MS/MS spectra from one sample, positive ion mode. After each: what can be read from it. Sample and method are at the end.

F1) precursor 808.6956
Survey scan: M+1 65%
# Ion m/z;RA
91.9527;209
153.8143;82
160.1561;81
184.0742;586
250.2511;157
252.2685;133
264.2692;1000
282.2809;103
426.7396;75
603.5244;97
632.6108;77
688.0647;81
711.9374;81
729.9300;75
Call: Unassigned. It comes off at 17.6 min. CE 27.5.

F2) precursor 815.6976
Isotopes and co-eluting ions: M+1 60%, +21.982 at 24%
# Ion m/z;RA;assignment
86.0967;37;
91.9530;34;
184.0740;1000;C5H15NO4P+
Call: sphingomyelin; SM 42:1;O2; C47H95N2O6P; [M+H]+. It comes off at 17.6 min. CE 27.5.

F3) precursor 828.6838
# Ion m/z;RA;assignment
70.9843;94;
74.8770;97;
83.0901;87;
91.9518;406;
92.0808;98;
157.9534;101;
184.0741;1000;C5H15NO4P+
285.7102;97;
303.8221;96;
372.7476;126;
458.1921;119;
Call: Lipid: PC O-40:2 (C48H94NO7P, [M+H]+). Sum composition; the individual chains are not resolved. It comes off at 17.6 min. CE 27.5.

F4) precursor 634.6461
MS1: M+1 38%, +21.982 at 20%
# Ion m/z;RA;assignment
57.0703;28;
69.0702;44;C5H9+
71.0859;45;C5H11+
83.0858;61;C6H11+
91.9497;77;
95.0863;27;
97.1017;61;C7H13+
111.1173;37;
268.2709;36;
268.3007;1000;C18H38N+
286.3111;147;C18H40NO+
366.3733;27;
531.4423;23;
616.6407;274;C42H82NO+ loss of H2O
Call: Likely formula C42H83NO2 ([M+H]+, ion C42H84NO2+). (p = 0.93). It comes off at 17.6 min. CE 27.5.
Candidates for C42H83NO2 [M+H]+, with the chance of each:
- N-[(2S,3R)-3-hydroxyoctadecan-2-yl]tetracos-15-enamide, CCCCCCCCC=CCCCCCCCCCCCCCC(=O)NC(C)C(O)CCCCCCCCCCCCCCC: 30%
- other: 70%

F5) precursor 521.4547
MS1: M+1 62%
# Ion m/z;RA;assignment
57.0704;676;C4H9+
67.0547;249;C5H7+
69.0702;285;C5H9+
71.0859;435;C5H11+
81.0702;600;C6H9+
83.0858;588;C6H11+
85.1016;380;C6H13+
91.9502;647;
95.0858;1000;C7H11+
97.1018;293;C7H13+
109.1014;669;C8H13+
123.1171;291;C9H15+
183.1752;308;C12H23O+
521.4543;424;precursor
Call: Likely formula C33H62O5 ([M+H-H2O]+, ion C33H61O4+). (p = 0.96). It comes off at 17.6 min. CE 27.5.

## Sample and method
Instrument: Thermo Q Exactive Orbitrap
This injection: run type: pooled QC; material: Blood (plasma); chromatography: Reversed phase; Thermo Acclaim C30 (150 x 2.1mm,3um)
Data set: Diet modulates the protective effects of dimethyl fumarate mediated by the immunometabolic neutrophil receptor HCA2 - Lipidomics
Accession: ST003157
